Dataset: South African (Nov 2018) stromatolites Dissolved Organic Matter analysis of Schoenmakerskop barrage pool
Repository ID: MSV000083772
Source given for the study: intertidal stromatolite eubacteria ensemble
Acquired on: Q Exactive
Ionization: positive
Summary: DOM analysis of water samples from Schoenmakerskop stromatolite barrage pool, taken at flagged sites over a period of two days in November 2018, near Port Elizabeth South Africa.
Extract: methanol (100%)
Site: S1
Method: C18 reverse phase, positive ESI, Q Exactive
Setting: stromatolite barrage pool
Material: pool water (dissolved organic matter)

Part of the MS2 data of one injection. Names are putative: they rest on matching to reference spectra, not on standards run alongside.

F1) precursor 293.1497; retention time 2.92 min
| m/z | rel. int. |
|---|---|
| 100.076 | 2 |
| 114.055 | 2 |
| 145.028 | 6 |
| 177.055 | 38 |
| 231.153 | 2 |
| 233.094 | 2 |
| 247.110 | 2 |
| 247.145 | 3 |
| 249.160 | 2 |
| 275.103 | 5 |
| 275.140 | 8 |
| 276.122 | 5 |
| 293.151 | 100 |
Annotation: Ion formula probably C15H21N2O4+.

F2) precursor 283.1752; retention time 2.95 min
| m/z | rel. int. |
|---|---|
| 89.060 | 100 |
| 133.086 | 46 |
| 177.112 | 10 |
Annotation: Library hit: Hexaethylene glycol; C12H26O7; [M+H]+; OCCOCCOCCOCCOCCOCCO. Class: Organic oxygen compounds / Organooxygen compounds.

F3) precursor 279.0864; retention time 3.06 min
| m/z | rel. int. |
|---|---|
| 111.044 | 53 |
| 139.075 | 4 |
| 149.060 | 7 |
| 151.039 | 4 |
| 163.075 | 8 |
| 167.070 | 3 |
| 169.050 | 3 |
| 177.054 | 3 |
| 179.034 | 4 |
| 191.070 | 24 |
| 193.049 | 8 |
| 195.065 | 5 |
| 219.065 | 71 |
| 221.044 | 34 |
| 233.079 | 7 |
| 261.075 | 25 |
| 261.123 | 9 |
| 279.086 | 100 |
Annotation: Composition C14H15O6+; not identified further.

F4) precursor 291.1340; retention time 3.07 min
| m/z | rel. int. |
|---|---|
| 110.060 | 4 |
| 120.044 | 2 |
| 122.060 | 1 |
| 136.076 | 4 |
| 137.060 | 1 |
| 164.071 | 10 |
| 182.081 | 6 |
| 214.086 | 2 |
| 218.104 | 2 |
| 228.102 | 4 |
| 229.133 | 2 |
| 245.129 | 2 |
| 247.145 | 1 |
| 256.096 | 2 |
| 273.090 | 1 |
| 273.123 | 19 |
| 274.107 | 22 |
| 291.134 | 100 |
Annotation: Composition C15H19N2O4+; not identified further.

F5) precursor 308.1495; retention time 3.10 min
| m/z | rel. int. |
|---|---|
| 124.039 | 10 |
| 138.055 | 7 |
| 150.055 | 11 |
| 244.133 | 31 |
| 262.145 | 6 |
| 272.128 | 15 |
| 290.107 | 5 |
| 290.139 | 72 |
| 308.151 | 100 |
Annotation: Likely formula C16H21NO5 ([M+H]+, ion C16H22NO5+).

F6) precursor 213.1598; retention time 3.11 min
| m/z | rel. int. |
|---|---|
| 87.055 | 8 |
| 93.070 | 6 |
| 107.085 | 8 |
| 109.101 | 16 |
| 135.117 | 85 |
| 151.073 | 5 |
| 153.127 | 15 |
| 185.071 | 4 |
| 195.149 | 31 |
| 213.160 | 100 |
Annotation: Composition C11H21N2O2+; not identified further.

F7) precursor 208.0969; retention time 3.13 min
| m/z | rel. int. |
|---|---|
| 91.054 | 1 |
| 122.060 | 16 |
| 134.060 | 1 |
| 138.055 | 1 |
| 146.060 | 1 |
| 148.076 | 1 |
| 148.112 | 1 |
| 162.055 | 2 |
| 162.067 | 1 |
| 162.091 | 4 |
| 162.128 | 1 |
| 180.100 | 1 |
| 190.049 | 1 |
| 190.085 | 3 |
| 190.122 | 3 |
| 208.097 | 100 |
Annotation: Likely formula C11H13NO3 ([M+H]+, ion C11H14NO3+).

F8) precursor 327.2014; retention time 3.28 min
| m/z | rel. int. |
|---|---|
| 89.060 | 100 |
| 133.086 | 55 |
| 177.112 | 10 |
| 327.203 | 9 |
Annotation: Composition C14H31O8+; not identified further. Likely class: Organooxygen compounds.

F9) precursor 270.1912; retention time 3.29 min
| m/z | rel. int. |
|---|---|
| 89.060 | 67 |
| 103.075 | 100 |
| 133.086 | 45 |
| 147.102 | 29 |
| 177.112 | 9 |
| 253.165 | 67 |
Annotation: Best structure, with high confidence: 2,5,8,11,14-Pentaoxahexadecan-16-ol, COCCOCCOCCOCCOCCO (C11H24O6, [M+NH4]+). Likely class: Organooxygen compounds.
Possible structures for C11H24O6 [M+NH4]+ (probability): 0.95 2,5,8,11,14-Pentaoxahexadecan-16-ol, COCCOCCOCCOCCOCCO; 0.05 something else

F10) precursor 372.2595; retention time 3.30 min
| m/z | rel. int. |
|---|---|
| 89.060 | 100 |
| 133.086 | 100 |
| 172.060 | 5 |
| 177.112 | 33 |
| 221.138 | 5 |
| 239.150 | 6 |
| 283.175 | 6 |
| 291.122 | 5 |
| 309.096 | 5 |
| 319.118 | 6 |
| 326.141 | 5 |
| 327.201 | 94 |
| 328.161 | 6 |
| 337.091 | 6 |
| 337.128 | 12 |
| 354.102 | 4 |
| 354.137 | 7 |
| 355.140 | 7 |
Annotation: Likely formula C16H34O8 ([M+NH4]+, ion C16H38NO8+). Likely class: Organooxygen compounds.
Possible structures for C16H34O8 [M+NH4]+ (probability): 0.20 CCOCCOCCOCCOCCOCCOCCOCCO; 0.80 something else

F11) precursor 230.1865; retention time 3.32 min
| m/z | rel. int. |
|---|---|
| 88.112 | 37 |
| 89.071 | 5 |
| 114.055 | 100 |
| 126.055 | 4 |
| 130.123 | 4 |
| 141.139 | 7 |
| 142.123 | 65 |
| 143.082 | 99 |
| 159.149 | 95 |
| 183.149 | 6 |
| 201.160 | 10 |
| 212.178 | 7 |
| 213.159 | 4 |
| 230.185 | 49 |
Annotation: Likely formula C11H23N3O2 ([M+H]+, ion C11H24N3O2+). Likely class: Carboxylic acids and derivatives.

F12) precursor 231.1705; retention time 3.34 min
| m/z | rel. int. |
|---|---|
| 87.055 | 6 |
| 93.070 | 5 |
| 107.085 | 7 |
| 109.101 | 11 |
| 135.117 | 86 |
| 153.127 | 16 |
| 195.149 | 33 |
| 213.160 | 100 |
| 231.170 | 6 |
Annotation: Likely formula C11H22N2O3 ([M+H]+, ion C11H23N2O3+).

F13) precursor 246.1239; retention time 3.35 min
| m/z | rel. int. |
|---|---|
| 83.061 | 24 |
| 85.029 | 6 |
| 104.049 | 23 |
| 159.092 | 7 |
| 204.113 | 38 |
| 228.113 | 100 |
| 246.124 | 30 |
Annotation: Neutral formula C13H15N3O2 ([M+H]+); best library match 4-Acetamidoantipyrine, SMILES CC(=O)Nc1c(C)n(C)n(-c2ccccc2)c1=O. Belongs to Azoles.

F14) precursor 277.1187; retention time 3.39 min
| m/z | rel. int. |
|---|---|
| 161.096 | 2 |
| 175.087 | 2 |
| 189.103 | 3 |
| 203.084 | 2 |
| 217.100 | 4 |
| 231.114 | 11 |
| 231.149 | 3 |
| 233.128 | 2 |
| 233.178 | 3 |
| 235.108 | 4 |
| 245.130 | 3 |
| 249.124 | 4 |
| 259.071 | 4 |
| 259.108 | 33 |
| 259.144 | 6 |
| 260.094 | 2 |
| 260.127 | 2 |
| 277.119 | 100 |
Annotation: Composition C14H17N2O4+; not identified further.

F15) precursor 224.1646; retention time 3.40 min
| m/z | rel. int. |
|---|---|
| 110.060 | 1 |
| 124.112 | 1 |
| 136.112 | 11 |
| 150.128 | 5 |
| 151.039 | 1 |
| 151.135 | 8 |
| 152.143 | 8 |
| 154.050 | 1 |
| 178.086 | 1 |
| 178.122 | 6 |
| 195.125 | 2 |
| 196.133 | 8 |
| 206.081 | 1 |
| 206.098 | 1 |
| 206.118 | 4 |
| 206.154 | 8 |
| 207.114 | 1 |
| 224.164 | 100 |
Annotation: Likely formula C13H21NO2 ([M+H]+, ion C13H22NO2+).

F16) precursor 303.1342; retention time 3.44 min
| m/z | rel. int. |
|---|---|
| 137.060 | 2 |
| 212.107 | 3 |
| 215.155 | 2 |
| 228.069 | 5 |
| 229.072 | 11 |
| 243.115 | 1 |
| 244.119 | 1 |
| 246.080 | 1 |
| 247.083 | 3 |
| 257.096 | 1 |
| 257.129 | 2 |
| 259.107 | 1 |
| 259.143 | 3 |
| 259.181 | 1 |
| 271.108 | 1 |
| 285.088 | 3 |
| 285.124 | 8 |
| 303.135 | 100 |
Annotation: Composition C16H19N2O4+; not identified further.

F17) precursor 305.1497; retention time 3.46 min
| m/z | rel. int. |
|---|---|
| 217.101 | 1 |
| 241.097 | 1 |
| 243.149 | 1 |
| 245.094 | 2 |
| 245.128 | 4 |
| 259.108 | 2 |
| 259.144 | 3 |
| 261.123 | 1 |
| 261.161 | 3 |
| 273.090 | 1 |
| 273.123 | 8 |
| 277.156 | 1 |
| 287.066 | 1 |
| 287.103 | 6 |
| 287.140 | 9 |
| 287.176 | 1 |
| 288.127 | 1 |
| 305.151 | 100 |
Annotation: Composition C16H21N2O4+; not identified further.

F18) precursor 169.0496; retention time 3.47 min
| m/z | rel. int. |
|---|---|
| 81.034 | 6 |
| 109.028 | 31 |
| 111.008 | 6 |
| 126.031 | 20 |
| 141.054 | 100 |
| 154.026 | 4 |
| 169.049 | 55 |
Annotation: Likely formula C8H8O4 ([M+H]+, ion C8H9O4+).
Possible structures for C8H8O4 [M+H]+ (probability): 0.30 2,6-Dimethoxyquinone, COC1=CC(=O)C=C(OC)C1=O; 0.17 2,5-Dimethoxy-1,4-benzoquinone, COC1=CC(=O)C(OC)=CC1=O; 0.09 4,5-dimethoxycyclohexa-3,5-diene-1,2-dione, COC1=CC(=O)C(=O)C=C1OC; 0.05 3,5-dimethoxycyclohexa-3,5-diene-1,2-dione, COC1=CC(=O)C(=O)C(OC)=C1; 0.39 something else

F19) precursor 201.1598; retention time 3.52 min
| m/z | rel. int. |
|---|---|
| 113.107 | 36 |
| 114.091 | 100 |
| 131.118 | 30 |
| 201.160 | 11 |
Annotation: Likely formula C10H20N2O2 ([M+H]+, ion C10H21N2O2+).

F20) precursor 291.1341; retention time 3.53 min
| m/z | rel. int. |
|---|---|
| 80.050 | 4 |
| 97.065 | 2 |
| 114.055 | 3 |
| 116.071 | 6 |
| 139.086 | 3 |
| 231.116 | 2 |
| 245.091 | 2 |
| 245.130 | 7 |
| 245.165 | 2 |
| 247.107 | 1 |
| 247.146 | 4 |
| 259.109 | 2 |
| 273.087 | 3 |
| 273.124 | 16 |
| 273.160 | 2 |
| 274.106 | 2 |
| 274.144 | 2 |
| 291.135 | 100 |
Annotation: Composition C15H19N2O4+; not identified further.

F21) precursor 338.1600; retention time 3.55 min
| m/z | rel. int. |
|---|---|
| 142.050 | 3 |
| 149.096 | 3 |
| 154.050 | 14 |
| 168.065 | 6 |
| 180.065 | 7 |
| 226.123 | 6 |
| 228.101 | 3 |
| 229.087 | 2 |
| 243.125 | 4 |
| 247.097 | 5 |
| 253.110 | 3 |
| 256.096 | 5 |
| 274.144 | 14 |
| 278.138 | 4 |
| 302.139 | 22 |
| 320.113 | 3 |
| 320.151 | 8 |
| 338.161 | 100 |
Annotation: Likely formula C17H23NO6 ([M+H]+, ion C17H24NO6+).

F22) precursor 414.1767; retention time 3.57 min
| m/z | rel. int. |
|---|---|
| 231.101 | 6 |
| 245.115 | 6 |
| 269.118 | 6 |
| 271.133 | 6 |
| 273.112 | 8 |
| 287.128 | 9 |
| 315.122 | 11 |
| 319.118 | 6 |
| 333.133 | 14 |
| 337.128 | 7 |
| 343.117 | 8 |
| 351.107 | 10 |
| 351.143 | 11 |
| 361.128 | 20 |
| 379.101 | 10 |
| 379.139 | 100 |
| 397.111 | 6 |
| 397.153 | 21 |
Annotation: Likely formula C19H24O9 ([M+NH4]+, ion C19H28NO9+).

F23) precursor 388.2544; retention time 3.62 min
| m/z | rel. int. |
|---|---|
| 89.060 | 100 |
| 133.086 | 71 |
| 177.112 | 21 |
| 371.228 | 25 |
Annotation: Best structure, with high confidence: Octaethylene glycol, OCCOCCOCCOCCOCCOCCOCCOCCO (C16H34O9, [M+NH4]+). Likely class: Organooxygen compounds.
Possible structures for C16H34O9 [M+NH4]+ (probability): 0.91 Octaethylene glycol, OCCOCCOCCOCCOCCOCCOCCOCCO; 0.09 something else

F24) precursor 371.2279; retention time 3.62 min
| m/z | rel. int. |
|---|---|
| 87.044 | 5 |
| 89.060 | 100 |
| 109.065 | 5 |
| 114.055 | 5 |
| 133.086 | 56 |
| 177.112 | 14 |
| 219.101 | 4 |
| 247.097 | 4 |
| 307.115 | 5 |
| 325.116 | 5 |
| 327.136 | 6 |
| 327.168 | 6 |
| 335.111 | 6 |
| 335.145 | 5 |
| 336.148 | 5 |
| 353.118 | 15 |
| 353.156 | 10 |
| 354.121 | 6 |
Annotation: Composition C16H35O9+; not identified further.

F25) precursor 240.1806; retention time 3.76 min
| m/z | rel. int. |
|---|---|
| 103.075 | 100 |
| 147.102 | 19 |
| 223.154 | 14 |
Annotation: Best structure, with high confidence: Tetraglyme, COCCOCCOCCOCCOC (C10H22O5, [M+NH4]+). Likely class: Organooxygen compounds.
Possible structures for C10H22O5 [M+NH4]+ (probability): 0.97 Tetraglyme, COCCOCCOCCOCCOC; 0.03 something else

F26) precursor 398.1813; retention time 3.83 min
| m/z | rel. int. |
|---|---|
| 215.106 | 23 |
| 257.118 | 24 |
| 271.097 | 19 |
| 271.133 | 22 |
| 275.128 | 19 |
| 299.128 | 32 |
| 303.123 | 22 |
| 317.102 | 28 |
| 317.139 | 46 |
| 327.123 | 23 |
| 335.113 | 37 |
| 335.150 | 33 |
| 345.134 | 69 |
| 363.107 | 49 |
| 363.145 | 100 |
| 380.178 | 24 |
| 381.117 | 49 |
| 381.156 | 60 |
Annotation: Likely formula C19H24O8 ([M+NH4]+, ion C19H28NO8+).

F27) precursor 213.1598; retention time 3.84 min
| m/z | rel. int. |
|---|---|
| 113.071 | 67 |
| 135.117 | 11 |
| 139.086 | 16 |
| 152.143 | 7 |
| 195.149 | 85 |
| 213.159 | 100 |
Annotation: Composition C11H21N2O2+; not identified further.

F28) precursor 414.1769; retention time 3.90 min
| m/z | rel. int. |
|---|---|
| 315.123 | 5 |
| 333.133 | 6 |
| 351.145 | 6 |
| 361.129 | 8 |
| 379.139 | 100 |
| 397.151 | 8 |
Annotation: Likely formula C19H24O9 ([M+NH4]+, ion C19H28NO9+).

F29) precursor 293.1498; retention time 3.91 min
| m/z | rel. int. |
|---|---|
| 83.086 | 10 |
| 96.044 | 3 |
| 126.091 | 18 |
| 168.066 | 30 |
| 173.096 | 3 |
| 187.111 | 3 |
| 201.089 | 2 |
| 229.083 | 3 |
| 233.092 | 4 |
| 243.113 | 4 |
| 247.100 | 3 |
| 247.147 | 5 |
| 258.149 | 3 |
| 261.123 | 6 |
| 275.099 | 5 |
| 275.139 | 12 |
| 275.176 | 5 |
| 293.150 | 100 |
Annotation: Composition C15H21N2O4+; not identified further.
